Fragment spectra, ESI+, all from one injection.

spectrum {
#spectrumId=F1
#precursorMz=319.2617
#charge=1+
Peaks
93.0698 ... 100 [C7H9+]
121.1012 ... 97 [C9H13+]
107.0855 ... 80 [C8H11+]
81.0700 ... 65 [C6H9+]
95.0855 ... 64 [C7H11+]
79.0543 ... 50 [C6H7+]
135.1169 ... 46 [C10H15+]
67.0545 ... 43 [C5H7+]
105.0699 ... 36 [C8H9+]
163.1480 ... 34 [C12H19+]
109.1012 ... 31 [C8H13+]
119.0856 ... 31 [C9H11+]
69.0701 ... 29 [C5H9+]
177.1637 ... 28 [C13H21+]
149.1325 ... 28 [C11H17+]
133.1013 ... 27 [C10H13+]
83.0856 ... 23 [C6H11+]
147.1169 ... 23 [C11H15+]
}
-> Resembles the [M+H-H2O]+ spectrum of FA 20:3;O (m/z 305.2475); the precursor differs by +CH2. That gives C21H35O2+. Probably one more CH2 (methylated form or homolog); the site is not known. Observed at 338 s.

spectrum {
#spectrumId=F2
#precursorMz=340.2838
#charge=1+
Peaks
340.2846 ... 100 [precursor]
60.0448 ... 34 [C2H6NO+]
95.0855 ... 31 [C7H11+]
298.2731 ... 30 [C18H36NO2+]
81.0700 ... 27 [C6H9+]
83.0856 ... 27 [C6H11+]
69.0702 ... 24 [C5H9+]
109.1013 ... 20 [C8H13+]
97.1012 ... 20 [C7H13+]
280.2677 ... 15
67.0545 ... 15 [C5H7+]
121.1014 ... 12 [C9H13+]
123.1170 ... 12 [C9H15+]
57.0703 ... 12 [C4H9+]
119.0858 ... 12 [C9H11+]
93.0699 ... 12 [C7H9+]
86.0964 ... 12 [C5H12N+]
107.0855 ... 11 [C8H11+]
}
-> The ion is C20H38NO3+. Observed at 335 s.

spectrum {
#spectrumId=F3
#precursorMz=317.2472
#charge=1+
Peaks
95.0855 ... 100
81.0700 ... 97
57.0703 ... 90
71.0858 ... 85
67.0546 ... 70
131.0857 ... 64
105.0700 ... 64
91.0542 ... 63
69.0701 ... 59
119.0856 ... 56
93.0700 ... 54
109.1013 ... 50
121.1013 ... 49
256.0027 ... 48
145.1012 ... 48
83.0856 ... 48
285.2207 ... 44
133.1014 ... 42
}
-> Not annotated. Observed at 333 s.

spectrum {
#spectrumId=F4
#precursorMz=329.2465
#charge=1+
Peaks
329.2467 ... 100 [precursor]
81.0700 ... 40 [C6H9+]
95.0855 ... 35 [C7H11+]
121.1012 ... 33 [C9H13+]
133.1013 ... 28 [C10H13+]
109.1025 ... 27
93.0698 ... 26 [C7H9+]
119.0857 ... 24 [C9H11+]
135.1170 ... 24 [C10H15+]
161.1324 ... 23 [C12H17+]
131.0858 ... 23 [C10H11+]
67.0545 ... 22 [C5H7+]
107.0855 ... 21 [C8H11+]
173.1351 ... 18
147.1169 ... 18 [C11H15+]
149.1325 ... 18 [C11H17+]
145.1013 ... 17 [C11H13+]
175.1482 ... 17 [C13H19+]
}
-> The ion is C22H33O2+. Observed at 338 s.

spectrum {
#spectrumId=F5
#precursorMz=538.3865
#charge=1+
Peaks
184.0735 ... 100 [C5H15NO4P+]
104.1070 ... 80 [C5H14NO+]
86.0965 ... 17 [C5H12N+]
538.3877 ... 12 [precursor]
185.0772 ... 6
124.9999 ... 5 [C2H6O4P+]
60.0812 ... 5 [C3H10N+]
105.1104 ... 5
520.3771 ... 4 [C27H55NO6P+]
}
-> LPC 19:0, C27H56NO7P, [M+H]+; lysophosphatidylcholine by its class-specific fragments. Observed at 334 s.

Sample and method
Organism: Mus musculus
Acquired on: Q Exactive
Sample metadata: method: RPLC positive mode Q Exactive; health: healthy; treatment: air (control); material: feces; medium: high-fat diet; genotype: Ldlr knockout; time: age 12.5 weeks
Title: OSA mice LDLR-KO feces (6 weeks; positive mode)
